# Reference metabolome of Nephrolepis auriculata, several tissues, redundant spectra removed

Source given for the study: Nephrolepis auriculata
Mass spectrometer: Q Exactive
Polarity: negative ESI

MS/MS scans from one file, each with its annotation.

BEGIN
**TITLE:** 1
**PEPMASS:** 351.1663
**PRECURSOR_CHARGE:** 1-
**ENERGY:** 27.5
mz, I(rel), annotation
351.1660, 100, C15H27O9- (precursor)
189.1134, 25, C9H17O4-
59.0139, 22, C2H3O2-
71.0138, 14, C3H3O2-
75.0088, 13, C2H3O3-
176.0354, 12, 
171.1029, 10, C9H15O3-
101.0245, 9, C4H5O3-
89.0246, 7, C3H5O3-
113.0246, 5, C5H5O3-
73.0296, 5, C3H5O2-
85.0297, 4, C4H5O2-
143.1078, 4, C8H15O2-
275.0934, 3, 
END
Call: Formula only (level 4): ion C15H27O9-; adduct uncertain.

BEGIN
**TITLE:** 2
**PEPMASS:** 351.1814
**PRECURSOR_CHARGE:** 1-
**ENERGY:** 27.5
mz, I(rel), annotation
125.0246, 100, C6H5O3-
351.1813, 47, C19H27O6- (precursor)
223.1704, 22, C14H23O2-
57.0345, 12, C3H5O-
81.0347, 12, C5H5O-
181.1599, 9, C12H21O-
265.1807, 7, 
307.1918, 7, C18H27O4- (loss of CO2)
225.1496, 5, C13H21O3-
83.0138, 4, C4H3O2-
126.0279, 4, 
289.1810, 4, 
263.2015, 2, 
221.1904, 2, 
END
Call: C19H27O6-; most likely C19H28O6 as [M-H]-. No structure assigned. Confidence 1.00.
Possible structures for C19H28O6 [M-H]- (probability): O=C(O)CCCCCCCCCCCC(=O)Cc1cc(O)cc(=O)o1 (in silico) (0.20) | other (0.80)

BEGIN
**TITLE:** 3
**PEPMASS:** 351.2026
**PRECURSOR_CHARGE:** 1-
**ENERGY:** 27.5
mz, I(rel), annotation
59.0138, 100, C2H3O2-
291.1815, 5, C14H27O6- (loss of C2H4O2)
71.0139, 2, 
101.0247, 2, 
END
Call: Ion formula C16H31O8-; adduct and structure open. Confidence 1.00.

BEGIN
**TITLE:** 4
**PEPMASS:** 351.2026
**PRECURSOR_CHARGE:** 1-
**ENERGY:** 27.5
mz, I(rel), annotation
59.0138, 100, C2H3O2-
291.1806, 3, 
71.0139, 2, 
END
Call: Ion formula C16H31O8-; adduct and structure open. Confidence 1.00.

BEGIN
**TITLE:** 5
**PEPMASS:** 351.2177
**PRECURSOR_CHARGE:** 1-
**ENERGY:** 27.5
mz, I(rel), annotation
351.2177, 100, C20H31O5- (precursor)
307.2280, 66, C19H31O3- (loss of CO2)
265.2173, 45, C17H29O2- (loss of C3H2O3)
223.2065, 17, C15H27O-
59.0137, 8, C2H3O2-
283.2285, 7, 
96.9603, 7, 
83.0140, 6, C4H3O2-
308.2300, 6, 
263.2376, 5, 
266.2202, 4, 
57.0345, 4, C3H5O-
289.2179, 4, C19H29O2- (loss of CH2O3)
237.1859, 3, C15H25O2-
END
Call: C20H31O5-; most likely C20H32O5 as [M-H]-. No structure assigned. Confidence 0.99.

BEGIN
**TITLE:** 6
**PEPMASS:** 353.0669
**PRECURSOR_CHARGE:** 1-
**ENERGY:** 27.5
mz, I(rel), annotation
161.0245, 100, C9H5O3-
353.0666, 34, C19H13O7- (precursor)
176.0115, 6, 
162.0278, 5, 
121.0296, 5, C7H5O2-
75.0087, 4, C2H3O3-
148.0168, 3, 
71.0139, 3, 
160.0163, 3, 
191.0351, 3, 
135.0453, 3, 
133.0297, 3, 
109.0296, 3, 
192.0426, 3, 
END
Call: C19H13O7-; most likely C19H14O7 as [M-H]-. No structure assigned. Confidence 0.90.

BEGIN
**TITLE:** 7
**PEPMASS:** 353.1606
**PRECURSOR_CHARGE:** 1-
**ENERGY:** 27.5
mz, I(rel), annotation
311.1501, 100, C16H23O6- (loss of C2H2O)
249.1496, 80, C15H21O3-
293.1397, 48, C16H21O5- (loss of C2H4O2)
59.0139, 27, C2H3O2-
353.1618, 20, C18H25O7- (precursor)
125.0245, 19, C6H5O3-
265.1448, 13, C15H21O4- (loss of C3H4O3)
275.1290, 10, C16H19O4- (loss of C2H6O3)
312.1531, 9, 
161.0247, 7, C9H5O3-
250.1532, 7, 
71.0503, 6, C4H7O-
97.0661, 5, C6H9O-
294.1416, 5, 
END
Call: Ion formula C18H25O7-; adduct and structure open. Confidence 0.99.

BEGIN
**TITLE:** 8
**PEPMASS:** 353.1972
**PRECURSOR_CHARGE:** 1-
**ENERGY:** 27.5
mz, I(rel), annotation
311.1865, 100, C17H27O5- (loss of C2H2O)
59.0138, 40, C2H3O2-
185.1184, 23, C10H17O3-
293.1760, 18, C17H25O4- (loss of C2H4O2)
312.1898, 12, 
249.1860, 7, C16H25O2-
139.1130, 7, C9H15O-
335.1865, 5, C19H27O5- (loss of H2O)
113.0609, 4, C6H9O2-
353.1968, 4, C19H29O6- (precursor)
167.1439, 3, 
207.1753, 3, 
265.1809, 3, 
294.1791, 2, 
END
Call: Ion formula C19H29O6-; adduct and structure open. Confidence 1.00.

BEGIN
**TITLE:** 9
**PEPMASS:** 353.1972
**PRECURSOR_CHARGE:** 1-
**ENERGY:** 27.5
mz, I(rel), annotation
353.1970, 100, C19H29O6- (precursor)
265.2171, 32, C17H29O2- (loss of C2O4)
309.2073, 28, C18H29O4- (loss of CO2)
57.0345, 14, C3H5O-
223.2066, 13, C15H27O-
59.0138, 10, C2H3O2-
239.2017, 8, C15H27O2-
221.1915, 8, C15H25O-
267.1970, 8, C16H27O3- (loss of C3H2O3)
263.2017, 7, C17H27O2- (loss of C2H2O4)
207.1756, 6, C14H23O-
247.2067, 3, C17H27O-
219.1746, 3, 
161.0245, 2, C9H5O3-
END
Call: Ion formula C19H29O6-; adduct and structure open. Confidence 1.00.

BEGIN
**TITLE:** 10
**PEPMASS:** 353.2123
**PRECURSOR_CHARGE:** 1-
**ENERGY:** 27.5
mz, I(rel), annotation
353.2117, 100, C23H29O3- (precursor)
163.1129, 95, C11H15O-
177.0921, 73, C11H13O2-
96.9602, 9, 
164.1162, 7, 
178.0955, 5, 
END
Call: C23H29O3-; most likely C23H30O3 as [M-H]-. No structure assigned. Confidence 1.00.
Possible structures for C23H30O3 [M-H]- (probability): Cc1cc(Cc2cc(C)cc(C(C)(C)C=O)c2O)c(O)c(C(C)(C)C)c1 (in silico) (0.10) | Cc1cc(C(C)(C)C)cc(Cc2cc(C(C)(C)C)cc(C=O)c2O)c1O (0.09) | Cc1cc(Cc2cc(C=O)cc(C(C)(C)C)c2O)c(O)c(C(C)(C)C)c1 (in silico) (0.04) | bis(3-tert-butyl-2-hydroxy-5-methylphenyl)methanone, Cc1cc(C(=O)c2cc(C)cc(C(C)(C)C)c2O)c(O)c(C(C)(C)C)c1 (0.03) | other (0.74)

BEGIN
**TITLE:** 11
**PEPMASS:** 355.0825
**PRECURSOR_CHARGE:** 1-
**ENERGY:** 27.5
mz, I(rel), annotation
311.0926, 100, C18H15O5- (loss of CO2)
121.0296, 97, C7H5O2-
355.0824, 52, C19H15O7- (precursor)
119.0503, 18, C8H7O-
163.0402, 14, C9H7O3-
312.0952, 12, 
122.0330, 4, 
165.0559, 4, 
181.0660, 4, 
59.0138, 3, 
101.0245, 3, 
71.0138, 3, 
85.0294, 2, 
312.1287, 2, 
END
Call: C19H15O7-; most likely C19H16O7 as [M-H]-. No structure assigned. Confidence 0.91.
Possible structures for C19H16O7 [M-H]- (probability): 4-[2-(4-acetylbenzoyl)oxyethoxycarbonyl]benzoic acid, CC(=O)c1ccc(C(=O)OCCOC(=O)c2ccc(C(=O)O)cc2)cc1 (0.28) | other (0.72)

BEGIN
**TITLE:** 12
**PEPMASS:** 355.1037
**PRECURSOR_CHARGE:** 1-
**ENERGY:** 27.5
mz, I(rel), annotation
193.0507, 100, C10H9O4-
134.0375, 57, C8H6O2-•
178.0273, 31, C9H6O4-•
149.0609, 22, C9H9O2-
137.0245, 9, C7H5O3-
194.0541, 7, 
135.0404, 4, 
151.0399, 3, 
139.0405, 2, 
179.0305, 2, 
END
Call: [M-H]- of C16H20O9: Feruloyl Hexoside, COc1cc(C=CC(=O)OC2OC(CO)C(O)C(O)C2O)ccc1O, or an isomer much like it. Class: Cinnamic acids and derivatives. Confidence 0.94.
Possible structures for C16H20O9 [M-H]- (probability): Feruloyl Hexoside, COc1cc(C=CC(=O)OC2OC(CO)C(O)C(O)C2O)ccc1O (0.41) | other (0.59)

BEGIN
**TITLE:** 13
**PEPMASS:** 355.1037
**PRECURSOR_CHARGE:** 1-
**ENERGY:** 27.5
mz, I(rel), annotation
151.0401, 100, C8H7O3-
152.0435, 5, 
355.1049, 5, C16H19O9- (precursor)
109.0296, 4, 
75.0088, 3, 
209.0457, 2, 
END
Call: C16H19O9-; most likely C16H20O9 as [M-H]-. No structure assigned. Confidence 0.99.

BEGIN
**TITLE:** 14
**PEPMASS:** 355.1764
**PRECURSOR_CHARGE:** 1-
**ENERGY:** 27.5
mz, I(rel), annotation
355.1764, 100, C18H27O7- (precursor)
237.1497, 89, C14H21O3-
195.1391, 57, C12H19O2-
153.1286, 39, C10H17O-
281.1396, 35, C15H21O5- (loss of C3H6O2)
219.1390, 28, C14H19O2-
213.1499, 17, C12H21O3-
263.1284, 14, 
59.0139, 12, C2H3O2-
238.1530, 9, 
57.0346, 7, C3H5O-
197.1188, 7, C11H17O3-
193.1598, 6, C13H21O-
177.1290, 6, C12H17O-
END
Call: Ion formula C18H27O7-; adduct and structure open. Confidence 1.00.

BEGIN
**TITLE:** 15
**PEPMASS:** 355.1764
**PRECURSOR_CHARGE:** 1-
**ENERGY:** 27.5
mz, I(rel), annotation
355.1763, 100, C18H27O7- (precursor)
237.1497, 82, C14H21O3-
195.1392, 53, C12H19O2-
153.1287, 37, C10H17O-
281.1395, 34, C15H21O5- (loss of C3H6O2)
219.1392, 28, C14H19O2-
213.1496, 15, C12H21O3-
263.1291, 12, C15H19O4- (loss of C3H8O3)
59.0138, 10, C2H3O2-
238.1534, 8, 
177.1284, 7, C12H17O-
193.1602, 7, C13H21O-
57.0346, 6, C3H5O-
197.1184, 6, C11H17O3-
END
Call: Ion formula C18H27O7-; adduct and structure open. Confidence 1.00.

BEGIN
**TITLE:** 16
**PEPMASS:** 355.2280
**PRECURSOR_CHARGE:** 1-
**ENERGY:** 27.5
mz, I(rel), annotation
355.2281, 100, C23H31O3- (precursor)
340.2045, 88, C22H28O3-•
179.1078, 73, C11H15O2-
177.0922, 66, C11H13O2-
163.1130, 54, C11H15O-
298.1576, 52, C19H22O3-•
337.2175, 48, C23H29O2- (loss of H2O)
135.0453, 24, C8H7O2-
178.1000, 22, C11H14O2-•
164.0844, 14, C10H12O2-•
341.2079, 12, 
122.0374, 12, C7H6O2-•
191.1079, 10, C12H15O2-
193.0873, 10, C11H13O3-
END
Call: C23H31O3-; most likely C23H32O3 as [M-H]-. No structure assigned. Confidence 0.99.

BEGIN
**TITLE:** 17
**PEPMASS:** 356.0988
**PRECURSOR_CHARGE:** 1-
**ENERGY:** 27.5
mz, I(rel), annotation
106.0664, 100, C7H8N-
150.0562, 82, C8H8NO2-
164.0718, 14, C9H10NO2-
194.0459, 12, C9H8NO4-
192.0668, 11, C10H10NO3-
356.0983, 5, C15H18NO9- (precursor)
151.0598, 4, 
107.0697, 4, 
118.0664, 3, 
END
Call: C15H18NO9-; most likely C15H19NO9 as [M-H]-. No structure assigned. Class: Pyridines and derivatives. Confidence 0.98.

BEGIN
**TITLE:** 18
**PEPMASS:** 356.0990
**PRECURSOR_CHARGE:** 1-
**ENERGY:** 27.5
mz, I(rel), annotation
106.0663, 100, C7H8N-
150.0562, 54, C8H8NO2-
194.0459, 29, C9H8NO4-
164.0717, 11, C9H10NO2-
192.0669, 7, C10H10NO3-
356.0988, 7, C15H18NO9- (precursor)
108.0821, 6, C7H10N-
236.0567, 4, C11H10NO5-
107.0696, 4, 
296.0780, 3, 
151.0595, 3, 
59.0139, 2, 
END
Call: C15H18NO9-; most likely C15H19NO9 as [M-H]-. No structure assigned. Class: Pyridines and derivatives. Confidence 0.98.

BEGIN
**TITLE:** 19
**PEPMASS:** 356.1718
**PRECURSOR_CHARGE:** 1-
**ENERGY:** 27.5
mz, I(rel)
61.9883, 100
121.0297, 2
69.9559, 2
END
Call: Ion formula C17H26NO7-; adduct and structure open. Confidence 0.93.

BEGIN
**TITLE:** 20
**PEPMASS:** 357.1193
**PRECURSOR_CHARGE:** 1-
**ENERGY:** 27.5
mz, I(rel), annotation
75.0088, 100, C2H3O3-
151.0403, 81, C8H7O3-
109.0296, 62, C6H5O2-
255.1025, 49, 
195.0301, 46, C9H7O5-
239.0715, 41, C15H11O3-
135.0455, 37, C8H7O2-
123.0453, 35, C7H7O2-
153.0196, 34, C7H5O4-
96.9601, 23, 
133.0658, 23, C9H9O-
281.0817, 20, 
145.0300, 20, C9H5O2-
119.0504, 18, C8H7O-
END
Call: C16H21O9-; most likely C16H22O9 as [M-H]-. No structure assigned. Confidence 0.96.
Possible structures for C16H22O9 [M-H]- (probability): sweroside, C=CC1C(OC2OC(CO)C(O)C(O)C2O)OC=C2C(=O)OCCC21 (0.17) | other (0.83)

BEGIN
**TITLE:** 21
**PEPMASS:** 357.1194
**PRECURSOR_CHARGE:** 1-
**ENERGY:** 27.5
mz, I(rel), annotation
177.0558, 100, C10H9O3-
162.0324, 62, C9H6O3-•
59.0139, 41, C2H3O2-
71.0139, 24, C3H3O2-
89.0246, 18, C3H5O3-
101.0245, 15, C4H5O3-
135.0454, 11, C8H7O2-
136.0402, 11, 
75.0089, 10, C2H3O3-
109.0296, 9, C6H5O2-
153.0195, 9, C7H5O4-
113.0246, 8, C5H5O3-
119.0351, 8, C4H7O4-
178.0599, 5, 
END
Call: C16H21O9-; most likely C16H22O9 as [M-H]-. No structure assigned. Confidence 0.97.

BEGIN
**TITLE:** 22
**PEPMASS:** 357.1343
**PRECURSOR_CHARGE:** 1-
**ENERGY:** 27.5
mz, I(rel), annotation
135.0817, 100, C9H11O-
357.1345, 100, C20H21O6- (precursor)
325.1081, 65, 
313.1446, 56, C19H21O4- (loss of CO2)
281.1182, 30, 
203.0713, 22, C12H11O3-
61.9883, 21, 
201.0921, 20, C13H13O2-
315.1244, 16, C18H19O5- (loss of C2H2O)
175.0762, 14, C11H11O2-
343.1188, 10, C19H19O6- (loss of CH2)
326.1114, 10, 
257.1180, 9, 
109.0658, 9, C7H9O-
END
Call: Ion formula C20H21O6-; adduct and structure open. Confidence 0.94.

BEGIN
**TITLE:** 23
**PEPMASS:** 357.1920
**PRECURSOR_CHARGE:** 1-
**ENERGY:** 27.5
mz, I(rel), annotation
59.0138, 100, C2H3O2-
71.0139, 15, C3H3O2-
101.0245, 12, C4H5O3-
85.0296, 8, C4H5O2-
113.0246, 7, C5H5O3-
73.0295, 5, C3H5O2-
161.0456, 4, 
83.0139, 3, 
89.0245, 2, C3H5O3-
99.0090, 2, 
END
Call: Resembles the [M+CH3COO]- spectrum of 2-[(2E)-4-ethenyl-2,5-dimethylhexa-2,5-dienoxy]-6-(hydroxymethyl)oxane-3,4,5-triol (C=CC(C=C(C)COC1OC(CO)C(O)C(O)C1O)C(=C)C, m/z 373.1868); the precursor differs by -O. Formula C16H26O5, [M+CH3COO]-. Suggests one oxygen fewer (a deoxy form).

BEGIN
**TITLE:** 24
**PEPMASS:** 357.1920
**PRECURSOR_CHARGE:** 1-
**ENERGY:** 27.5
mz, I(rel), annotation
59.0138, 100, C2H3O2-
71.0137, 8, C3H3O2-
101.0245, 6, C4H5O3-
85.0295, 5, C4H5O2-
73.0293, 4, 
161.0458, 3, 
237.1489, 2, 
END
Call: C18H29O7-; most likely C18H30O7 as [M-H]-. No structure assigned. Confidence 0.97.

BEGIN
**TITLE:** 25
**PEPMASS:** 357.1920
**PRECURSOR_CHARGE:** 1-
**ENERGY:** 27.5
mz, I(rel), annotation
59.0138, 100, C2H3O2-
71.0138, 7, C3H3O2-
101.0243, 4, 
161.0464, 3, 
315.1827, 3, 
85.0296, 3, 
113.0248, 2, 
END
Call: C18H29O7-; most likely C18H30O7 as [M-H]-. No structure assigned. Confidence 0.97.

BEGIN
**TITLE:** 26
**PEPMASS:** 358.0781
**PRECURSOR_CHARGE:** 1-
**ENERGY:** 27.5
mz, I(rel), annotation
154.0147, 100, C6H4NO4-
358.0765, 8, C14H16NO10- (precursor)
124.0167, 7, 
155.0184, 3, 
59.0139, 3, 
123.0090, 2, 
END
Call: C14H16NO10-; most likely C14H17NO10 as [M-H]-. No structure assigned. Confidence 0.91.

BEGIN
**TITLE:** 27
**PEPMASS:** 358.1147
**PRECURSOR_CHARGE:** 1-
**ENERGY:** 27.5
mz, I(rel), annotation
108.0820, 100, C7H10N-
152.0718, 72, C8H10NO2-
196.0616, 60, C9H10NO4-
166.0874, 18, C9H12NO2-
238.0721, 9, C11H12NO5-
194.0823, 8, C10H12NO3-
358.1144, 6, C15H20NO9- (precursor)
59.0138, 5, C2H3O2-
298.0940, 5, C13H16NO7- (loss of C2H4O2)
109.0854, 4, 
197.0650, 4, 
153.0753, 4, 
135.0452, 3, 
71.0139, 2, 
END
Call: Ion formula C15H20NO9-; adduct and structure open. Confidence 1.00.

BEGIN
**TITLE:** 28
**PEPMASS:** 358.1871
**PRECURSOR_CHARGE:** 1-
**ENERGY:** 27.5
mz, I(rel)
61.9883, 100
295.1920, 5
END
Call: Tentative composition C17H28NO7-. Confidence 0.89.

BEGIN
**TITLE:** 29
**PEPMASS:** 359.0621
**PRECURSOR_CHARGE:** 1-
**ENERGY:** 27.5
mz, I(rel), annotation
153.0195, 100, C7H5O4-
125.0245, 40, C6H5O3-
217.0031, 21, 
59.0138, 18, C2H3O2-
83.0140, 16, C4H3O2-
151.0038, 15, 
135.0454, 13, C8H7O2-
109.0297, 9, C6H5O2-
197.0457, 9, C9H9O5-
359.0620, 8, C14H15O11- (precursor)
315.0724, 7, C13H15O9- (loss of CO2)
72.9931, 5, C2HO3-
201.0255, 5, C4H9O9-
178.9990, 5, 
END
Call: C14H15O11-; most likely C14H16O11 as [M-H]-. No structure assigned. Confidence 0.98.
Possible structures for C14H16O11 [M-H]- (probability): O=C(O)C(=O)c1c(O)cc(OC2OC(CO)C(O)C(O)C2O)cc1O (in silico) (0.09) | O=C(O)C(=O)c1c(O)cc(O)cc1OC1OC(CO)C(O)C(O)C1O (in silico) (0.04) | other (0.87)

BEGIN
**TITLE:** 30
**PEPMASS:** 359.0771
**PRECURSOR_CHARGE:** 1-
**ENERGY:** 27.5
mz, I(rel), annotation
75.0088, 100, C2H3O3-
227.1080, 27, C15H15O2-
271.0980, 21, C16H15O4- (loss of C2O4)
198.0689, 11, C13H10O2-•
243.1026, 7, C15H15O3-
187.0399, 7, C11H7O3-
185.0606, 5, C12H9O2-
172.0535, 5, 
197.0613, 5, C13H9O2-
161.0250, 4, C9H5O3-
215.1081, 4, 
214.0272, 4, 
215.0354, 4, C12H7O4-
59.0140, 4, C2H3O2-
END
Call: C18H15O8-; most likely C18H16O8 as [M-H]-. No structure assigned. Confidence 0.98.
